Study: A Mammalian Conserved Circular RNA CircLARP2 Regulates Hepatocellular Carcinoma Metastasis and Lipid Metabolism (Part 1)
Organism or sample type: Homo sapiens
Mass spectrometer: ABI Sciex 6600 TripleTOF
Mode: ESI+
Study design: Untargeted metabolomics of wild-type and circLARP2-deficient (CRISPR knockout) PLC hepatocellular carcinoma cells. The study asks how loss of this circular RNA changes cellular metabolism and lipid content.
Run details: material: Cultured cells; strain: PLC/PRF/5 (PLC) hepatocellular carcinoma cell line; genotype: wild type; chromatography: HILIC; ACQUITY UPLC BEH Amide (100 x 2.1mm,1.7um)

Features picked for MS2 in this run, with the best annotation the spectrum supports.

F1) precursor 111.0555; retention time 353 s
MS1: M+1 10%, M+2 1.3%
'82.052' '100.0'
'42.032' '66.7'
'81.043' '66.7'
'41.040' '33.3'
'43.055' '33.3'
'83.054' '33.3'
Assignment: Main product ions: 43.055 C3H7+, 42.032 C2H4N+, 41.040 C3H5+. The ion is C5H7N2O+. Class: Azoles. Possibly formed in the source. (p = 0.98)

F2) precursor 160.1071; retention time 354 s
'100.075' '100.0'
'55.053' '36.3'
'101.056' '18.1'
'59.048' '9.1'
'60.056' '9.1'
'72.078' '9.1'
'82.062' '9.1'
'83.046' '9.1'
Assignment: Likely formula C6H13N3O2 ([M+H]+, ion C6H14N3O2+). (p = 0.98).
Structure candidates for C6H13N3O2 [M+H]+, most likely first: delta-guanidinovaleric acid, N=C(N)NCCCCC(=O)O: 0.31; none of these: 0.69

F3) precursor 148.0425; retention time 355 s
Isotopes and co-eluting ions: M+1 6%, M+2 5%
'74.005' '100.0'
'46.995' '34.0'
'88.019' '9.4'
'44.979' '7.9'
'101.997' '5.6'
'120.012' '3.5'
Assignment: Assigned ions: 74.005 C2H4NS+, 46.995 CH3S+, 44.979 CHS+. The ion is C5H10NO2S+. Class: Carboxylic acids and derivatives. (p = 0.99)

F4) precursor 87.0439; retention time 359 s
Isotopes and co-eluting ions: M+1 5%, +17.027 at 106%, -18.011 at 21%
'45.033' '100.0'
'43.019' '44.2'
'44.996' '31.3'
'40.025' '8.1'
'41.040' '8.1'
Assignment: Fragment formulas: 45.033 C2H5O+, 44.996 CHO2+, 41.040 C3H5+. Likely formula C4H6O2 ([M+H]+, ion C4H7O2+). (p = 0.99).
Structure candidates for C4H6O2 [M+H]+, most likely first: beta-Butyrolactone, CC1CC(=O)O1: 0.22; Crotonic acid, CC=CC(=O)O: 0.07; CC(=O)C(C)=O: 0.03; Vinyl acetate, C=COC(C)=O: 0.03; none of these: 0.65

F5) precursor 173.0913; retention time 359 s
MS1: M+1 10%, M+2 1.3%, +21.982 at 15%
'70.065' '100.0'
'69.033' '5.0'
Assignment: Assigned ions: 70.065 C4H8N+, 69.033 C4H5O+. The ion is C7H13N2O3+. Class: Carboxylic acids and derivatives. (p = 0.92).
Structure candidates for C7H12N2O3 [M+H]+, most likely first: Glycyl-L-proline, NCC(=O)N1CCCC1C(=O)O: 0.34; H-pro-gly-oh, O=C(O)CNC(=O)C1CCCN1: 0.04; none of these: 0.62
